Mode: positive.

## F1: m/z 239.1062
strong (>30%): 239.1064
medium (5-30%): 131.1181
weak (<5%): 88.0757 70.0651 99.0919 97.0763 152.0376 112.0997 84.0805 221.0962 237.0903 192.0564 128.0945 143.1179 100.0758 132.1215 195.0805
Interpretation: [M+H]+, C8H18N2O4S, [NH+]1(CCO)CCN(CCS(=O)(=O)[O-])CC1, 4-(2-Hydroxyethyl)-1-piperazineethanesulfonic acid [level 2]. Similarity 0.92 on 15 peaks. Retention time: 67 s.
Annotated peaks: m/z 70.0651 C4H8N+; m/z 84.0805 C5H10N+; m/z 88.0757 C4H10NO+; m/z 97.0763 C5H9N2+; m/z 99.0919 C5H11N2+; m/z 100.0758 C5H10NO+; m/z 131.1181 C6H15N2O+; m/z 143.1179 C7H15N2O+ loss of CH4O3S; m/z 152.0376 C4H10NO3S+ loss of C4H9NO; m/z 195.0805 C6H15N2O3S+ loss of C2H4O; m/z 221.0962 C8H17N2O3S+ loss of H2O; m/z 239.1064 C8H19N2O4S+ (precursor)

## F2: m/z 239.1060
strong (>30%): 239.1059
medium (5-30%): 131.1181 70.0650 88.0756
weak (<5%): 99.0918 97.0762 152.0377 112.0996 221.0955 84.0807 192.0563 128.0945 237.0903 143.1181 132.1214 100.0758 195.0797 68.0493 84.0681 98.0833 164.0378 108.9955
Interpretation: Level 2: 4-(2-Hydroxyethyl)-1-piperazineethanesulfonic acid | C8H18N2O4S | [M+H]+ | O=S(=O)([O-])CCN1CC[NH+](CCO)CC1. Compound class: Diazinanes. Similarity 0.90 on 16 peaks. Retention time: 69 s.
Annotated peaks: m/z 70.0650 C4H8N+; m/z 84.0807 C5H10N+; m/z 88.0756 C4H10NO+; m/z 97.0762 C5H9N2+; m/z 99.0918 C5H11N2+; m/z 100.0758 C5H10NO+; m/z 131.1181 C6H15N2O+; m/z 143.1181 C7H15N2O+ loss of CH4O3S; m/z 152.0377 C4H10NO3S+ loss of C4H9NO; m/z 164.0378 C5H10NO3S+ loss of C3H9NO; m/z 195.0797 C6H15N2O3S+ loss of C2H4O; m/z 221.0955 C8H17N2O3S+ loss of H2O; m/z 239.1059 C8H19N2O4S+ (precursor)

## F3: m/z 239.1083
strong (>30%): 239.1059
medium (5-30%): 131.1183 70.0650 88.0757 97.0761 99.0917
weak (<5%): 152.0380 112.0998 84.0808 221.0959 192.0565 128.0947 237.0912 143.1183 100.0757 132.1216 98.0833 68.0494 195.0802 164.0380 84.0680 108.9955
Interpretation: C8H18N2O4S, seen as [M+H]+; assigned to 4-(2-Hydroxyethyl)-1-piperazineethanesulfonic acid, O=S(=O)(O)CCN1CCN(CCO)CC1. Estimated probability 0.97. Retention time: 70 s.
Annotated peaks: m/z 68.0494 C4H6N+; m/z 70.0650 C4H8N+; m/z 84.0808 C5H10N+; m/z 88.0757 C4H10NO+; m/z 97.0761 C5H9N2+; m/z 99.0917 C5H11N2+; m/z 100.0757 C5H10NO+; m/z 131.1183 C6H15N2O+ (piece *N1CCN(CCO)CC1); m/z 143.1183 C7H15N2O+ (piece *CN1CCN(CCO)CC1); m/z 152.0380 C4H10NO3S+ loss of C4H9NO; m/z 164.0380 C5H10NO3S+ loss of C3H9NO; m/z 195.0802 C6H15N2O3S+ loss of C2H4O; m/z 221.0959 C8H17N2O3S+ loss of H2O; m/z 239.1059 C8H19N2O4S+ (precursor)
Chance of each structure for C8H18N2O4S [M+H]+: 4-(2-Hydroxyethyl)-1-piperazineethanesulfonic acid, O=S(=O)(O)CCN1CCN(CCO)CC1, p=0.97; something else, p=0.03

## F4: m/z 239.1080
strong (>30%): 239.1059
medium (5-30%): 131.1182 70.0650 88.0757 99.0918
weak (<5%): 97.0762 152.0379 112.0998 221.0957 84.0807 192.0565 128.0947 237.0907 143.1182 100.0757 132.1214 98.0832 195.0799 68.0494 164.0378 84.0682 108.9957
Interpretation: 4-(2-Hydroxyethyl)-1-piperazineethanesulfonic acid, C8H18N2O4S, [M+H]+, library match (level 2). SMILES [O-]S(=O)(=O)CCN1CC[NH+](CCO)CC1. Compound class: Organoheterocyclic compounds / Diazinanes. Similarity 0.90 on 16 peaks. Retention time: 72 s.
Annotated peaks: m/z 70.0650 C4H8N+; m/z 84.0807 C5H10N+; m/z 88.0757 C4H10NO+; m/z 97.0762 C5H9N2+; m/z 99.0918 C5H11N2+; m/z 100.0757 C5H10NO+; m/z 131.1182 C6H15N2O+; m/z 143.1182 C7H15N2O+ loss of CH4O3S; m/z 152.0379 C4H10NO3S+ loss of C4H9NO; m/z 164.0378 C5H10NO3S+ loss of C3H9NO; m/z 195.0799 C6H15N2O3S+ loss of C2H4O; m/z 221.0957 C8H17N2O3S+ loss of H2O; m/z 239.1059 C8H19N2O4S+ (precursor)

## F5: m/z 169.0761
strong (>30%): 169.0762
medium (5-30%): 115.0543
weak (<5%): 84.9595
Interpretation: Ion C11H9N2+, likely [M+H]+ of C11H8N2; structure open. Estimated probability 0.98. Retention time: 453 s.
Annotated peaks: m/z 115.0543 C9H7+ loss of C2H2N2; m/z 169.0762 C11H9N2+ (precursor)
Chance of each structure for C11H8N2 [M+H]+: Norharman, c1ccc2c(c1)[nH]c1cnccc12, p=0.11; something else, p=0.89

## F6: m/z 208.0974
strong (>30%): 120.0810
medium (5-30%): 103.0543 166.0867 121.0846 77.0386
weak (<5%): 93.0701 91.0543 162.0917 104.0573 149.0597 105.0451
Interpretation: N-acetylphenylalanine, C11H13NO3, [M+H]+, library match (level 2). SMILES CC(=O)NC(Cc1ccccc1)C(=O)O. Class: Carboxylic acids and derivatives. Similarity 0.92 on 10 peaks. Retention time: 480 s.
Annotated peaks: m/z 77.0386 C6H5+ phenyl; m/z 91.0543 C7H7+ benzyl/tropylium; m/z 93.0701 C7H9+ (piece *Cc1ccccc1); m/z 103.0543 C8H7+; m/z 120.0810 C8H10N+ phenylalanine immonium; m/z 149.0597 C9H9O2+ (piece *C(Cc1ccccc1)C(=O)O); m/z 162.0917 C10H12NO+ loss of CH2O2; m/z 166.0867 C9H12NO2+ loss of C2H2O

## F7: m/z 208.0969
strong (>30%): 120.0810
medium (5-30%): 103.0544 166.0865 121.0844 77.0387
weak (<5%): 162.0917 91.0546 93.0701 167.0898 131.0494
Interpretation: N-acetylphenylalanine, C11H13NO3, [M+H]+, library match (level 2). SMILES CC(=O)NC(Cc1ccccc1)C(=O)O. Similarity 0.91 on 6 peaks. Retention time: 482 s.
Annotated peaks: m/z 91.0546 C7H7+ benzyl/tropylium; m/z 93.0701 C7H9+ (piece *Cc1ccccc1); m/z 103.0544 C8H7+; m/z 120.0810 C8H10N+ phenylalanine immonium; m/z 131.0494 C9H7O+ loss of C2H7NO2; m/z 162.0917 C10H12NO+ loss of CH2O2; m/z 166.0865 C9H12NO2+ loss of C2H2O

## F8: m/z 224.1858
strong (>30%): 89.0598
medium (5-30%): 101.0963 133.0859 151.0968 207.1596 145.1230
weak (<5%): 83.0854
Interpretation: C10H22O4, seen as [M+NH4]+; assigned to Triethylene glycol monobutyl ether, CCCCOCCOCCOCCO. Likely class: Organooxygen compounds. Estimated probability 0.96. Retention time: 553 s.
Annotated peaks: m/z 83.0854 C6H11+; m/z 89.0598 C4H9O2+ (piece *CCOCCO); m/z 101.0963 C6H13O+ (piece *CCOCCCC); m/z 145.1230 C8H17O2+ (piece *CCOCCOCCCC); m/z 151.0968 C6H15O4+ (piece *OCCOCCOCCO); m/z 207.1596 C10H23O4+ loss of NH3
Chance of each structure for C10H22O4 [M+NH4]+: Triethylene glycol monobutyl ether, CCCCOCCOCCOCCO, p=0.96; something else, p=0.04

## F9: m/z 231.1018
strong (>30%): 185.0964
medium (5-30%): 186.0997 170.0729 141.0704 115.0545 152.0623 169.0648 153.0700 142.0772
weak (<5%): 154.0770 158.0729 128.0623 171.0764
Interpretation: The ion is C14H15O3+. Likely class: Naphthalenes. Estimated probability 1.00. Retention time: 735 s.
Annotated peaks: m/z 115.0545 C9H7+; m/z 141.0704 C11H9+ loss of C3H6O3; m/z 153.0700 C12H9+ loss of C2H6O3; m/z 169.0648 C12H9O+ loss of C2H6O2; m/z 170.0729 C12H10O+•; m/z 185.0964 C13H13O+ loss of CH2O2

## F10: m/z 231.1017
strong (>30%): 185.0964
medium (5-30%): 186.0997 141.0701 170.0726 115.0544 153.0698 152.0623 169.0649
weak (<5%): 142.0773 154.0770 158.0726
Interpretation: The ion is C14H15O3+. Likely class: Naphthalenes. Estimated probability 1.00. Retention time: 737 s.
Annotated peaks: m/z 115.0544 C9H7+; m/z 141.0701 C11H9+ loss of C3H6O3; m/z 153.0698 C12H9+ loss of C2H6O3; m/z 169.0649 C12H9O+ loss of C2H6O2; m/z 170.0726 C12H10O+•; m/z 185.0964 C13H13O+ loss of CH2O2

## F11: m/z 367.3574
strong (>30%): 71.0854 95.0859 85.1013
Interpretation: The ion is C24H47O2+. Estimated probability 0.99. Retention time: 1254 s.
Annotated peaks: m/z 71.0854 C5H11+; m/z 85.1013 C6H13+; m/z 95.0859 C7H11+
Chance of each structure: icosyl 2-methylprop-2-enoate, C=C(C)C(=O)OCCCCCCCCCCCCCCCCCCCC as [M+H]+, p=0.23; 5-icosyloxolan-2-one, CCCCCCCCCCCCCCCCCCCCC1CCC(=O)O1 as [M+H]+, p=0.03; 2-butoxyethyl octadecanoate, CCCCCCCCCCCCCCCCCC(=O)OCCOCCCC as [M+H-H2O]+, p=0.03; something else, p=0.71

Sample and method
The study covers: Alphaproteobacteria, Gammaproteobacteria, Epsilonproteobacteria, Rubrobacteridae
Acquired on: maXis
Study design: Sixty difficult-to-grow marine and terrestrial bacterial strains from four phyla were cultivated and their intracellular metabolomes profiled by LC-MS/MS. The aim was to compare metabolic potential across strains and phyla and pre-select promising producers of novel natural products. The design has one extract per strain and no treatment groups.
Run details: extract: acetone extract of biomass; material: bacterial cells; method: C18 reversed phase, positive ESI, maXis QToF
Study: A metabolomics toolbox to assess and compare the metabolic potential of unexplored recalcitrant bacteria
